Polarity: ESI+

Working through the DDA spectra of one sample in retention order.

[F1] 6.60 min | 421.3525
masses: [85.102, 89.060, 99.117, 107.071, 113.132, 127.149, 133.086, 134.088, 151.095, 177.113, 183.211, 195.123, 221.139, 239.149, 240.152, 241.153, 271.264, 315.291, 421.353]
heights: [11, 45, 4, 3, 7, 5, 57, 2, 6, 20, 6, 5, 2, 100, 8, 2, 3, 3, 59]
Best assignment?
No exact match. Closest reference: Laureth-5, CCCCCCCCCCCCOCCOCCOCCOCCOCCO ([M+H]+ 407.3367), shifted by +14.0157 (+CH2). So [M+H]+ of C23H48O6. Suggests one more CH2 (methylated form or homolog). The formula is firmer than the structure.
Annotated peaks: 421.353 = C23H49O6+ (precursor); 239.149 = C10H23O6+; 195.123 = C8H19O5+; 183.211 = C13H27+; 151.095 = C6H15O4+; 113.132 = C8H17+; 99.117 = C7H15+; 85.102 = C6H13+

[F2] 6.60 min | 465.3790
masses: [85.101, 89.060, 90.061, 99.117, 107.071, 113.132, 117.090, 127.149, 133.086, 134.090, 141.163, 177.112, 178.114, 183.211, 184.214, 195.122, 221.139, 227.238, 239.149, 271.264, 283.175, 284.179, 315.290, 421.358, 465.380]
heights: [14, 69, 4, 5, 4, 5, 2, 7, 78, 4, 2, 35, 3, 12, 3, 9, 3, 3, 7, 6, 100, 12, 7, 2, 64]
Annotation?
C25H53O7+; most likely C25H52O7 as [M+H]+. No structure assigned.
Annotated peaks: 465.380 = C25H53O7+ (precursor); 315.290 = C19H39O3+; 283.175 = C12H27O7+; 239.149 = C10H23O6+; 195.122 = C8H19O5+; 127.149 = C9H19+; 113.132 = C8H17+; 99.117 = C7H15+; 85.101 = C6H13+
Candidates for C25H52O7 [M+H]+, with the chance of each: 0.34 CCCCCCCCCCCCCOCCOCCOCCOCCOCCOCCO; 0.13 CC(C)CCCCCCCCCCOCCOCCOCCOCCOCCOCCO; 0.53 none of these

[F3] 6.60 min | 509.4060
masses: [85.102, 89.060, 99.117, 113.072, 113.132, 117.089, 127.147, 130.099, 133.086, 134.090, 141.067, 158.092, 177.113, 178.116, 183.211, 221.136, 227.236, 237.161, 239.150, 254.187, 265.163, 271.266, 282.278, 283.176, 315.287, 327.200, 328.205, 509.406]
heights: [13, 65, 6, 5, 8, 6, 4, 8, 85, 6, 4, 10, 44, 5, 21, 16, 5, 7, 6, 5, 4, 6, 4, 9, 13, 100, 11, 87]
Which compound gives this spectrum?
C27H57O8+; most likely C27H56O8 as [M+H]+. No structure assigned.
Annotated peaks: 509.406 = C27H57O8+ (precursor); 327.200 = C14H31O8+; 283.176 = C12H27O7+; 239.150 = C10H23O6+; 227.236 = C15H31O+; 183.211 = C13H27+; 127.147 = C9H19+; 113.132 = C8H17+; 99.117 = C7H15+; 85.102 = C6H13+
Candidates for C27H56O8 [M+H]+, with the chance of each: 0.27 CCCCCCCCCCCCCOCCOCCOCCOCCOCCOCCOCCO; 0.11 CC(C)CCCCCCCCCCOCCOCCOCCOCCOCCOCCOCCO; 0.62 none of these

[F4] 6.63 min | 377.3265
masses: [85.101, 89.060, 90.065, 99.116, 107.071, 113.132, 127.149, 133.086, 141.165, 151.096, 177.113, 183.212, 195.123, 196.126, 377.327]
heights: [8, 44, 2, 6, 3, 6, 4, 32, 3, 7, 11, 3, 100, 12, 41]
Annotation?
Ion formula C21H45O5+; adduct and structure open.
Annotated peaks: 377.327 = C21H45O5+ (precursor); 195.123 = C8H19O5+; 151.096 = C6H15O4+; 113.132 = C8H17+; 99.116 = C7H15+; 85.101 = C6H13+

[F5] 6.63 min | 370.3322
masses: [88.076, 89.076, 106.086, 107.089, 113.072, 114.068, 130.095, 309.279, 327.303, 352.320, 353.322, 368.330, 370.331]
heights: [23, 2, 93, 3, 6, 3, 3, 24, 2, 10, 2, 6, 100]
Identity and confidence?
Tentative: FA 18:1 amide of diethanolamine (C22H43NO3, [M+H]+). The chain is known only by its carbons and double bonds.
Annotated peaks: 370.331 = C22H44NO3+ (precursor); 352.320 = C22H42NO2+ loss of H2O; 309.279 = C20H37O2+ loss of C2H7NO; 106.086 = C4H12NO2+; 88.076 = C4H10NO+

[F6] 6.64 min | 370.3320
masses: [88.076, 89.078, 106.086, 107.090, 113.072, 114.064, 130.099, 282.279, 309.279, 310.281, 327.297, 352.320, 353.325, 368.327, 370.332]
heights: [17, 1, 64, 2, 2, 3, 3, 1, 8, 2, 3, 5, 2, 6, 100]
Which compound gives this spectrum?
Tentative: FA 18:1 amide of diethanolamine (C22H43NO3, [M+H]+). Double-bond position and branching are not determined.
Annotated peaks: 352.320 = C22H42NO2+ loss of H2O; 309.279 = C20H37O2+ loss of C2H7NO; 106.086 = C4H12NO2+; 88.076 = C4H10NO+

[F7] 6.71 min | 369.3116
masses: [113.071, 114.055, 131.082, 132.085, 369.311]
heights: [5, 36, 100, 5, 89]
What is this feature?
Ion formula probably C21H41N2O3+.
Annotated peaks: 369.311 = C21H41N2O3+ (precursor); 131.082 = C5H11N2O2+; 114.055 = C5H8NO2+; 113.071 = C5H9N2O+

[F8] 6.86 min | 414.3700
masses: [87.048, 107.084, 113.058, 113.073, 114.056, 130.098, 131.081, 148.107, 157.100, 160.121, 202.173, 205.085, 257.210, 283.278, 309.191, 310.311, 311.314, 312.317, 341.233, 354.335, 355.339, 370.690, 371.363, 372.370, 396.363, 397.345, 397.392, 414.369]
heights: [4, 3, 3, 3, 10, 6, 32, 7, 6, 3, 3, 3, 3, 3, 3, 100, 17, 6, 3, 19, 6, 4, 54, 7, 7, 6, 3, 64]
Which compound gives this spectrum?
C23H48N3O3+; most likely C23H47N3O3 as [M+H]+. No structure assigned.
Annotated peaks: 414.369 = C23H48N3O3+ (precursor); 371.363 = C22H47N2O2+ loss of HNCO; 354.335 = C22H44NO2+ loss of CH4N2O; 310.311 = C20H40NO+; 157.100 = C12H13+; 148.107 = C5H14N3O2+; 131.081 = C5H11N2O2+; 114.056 = C5H8NO2+
Candidates for C23H47N3O3 [M+H]+, with the chance of each: 0.48 N-[2-[carbamoyl(2-hydroxyethyl)amino]ethyl]octadecanamide, CCCCCCCCCCCCCCCCCC(=O)NCCN(CCO)C(N)=O; 0.52 none of these
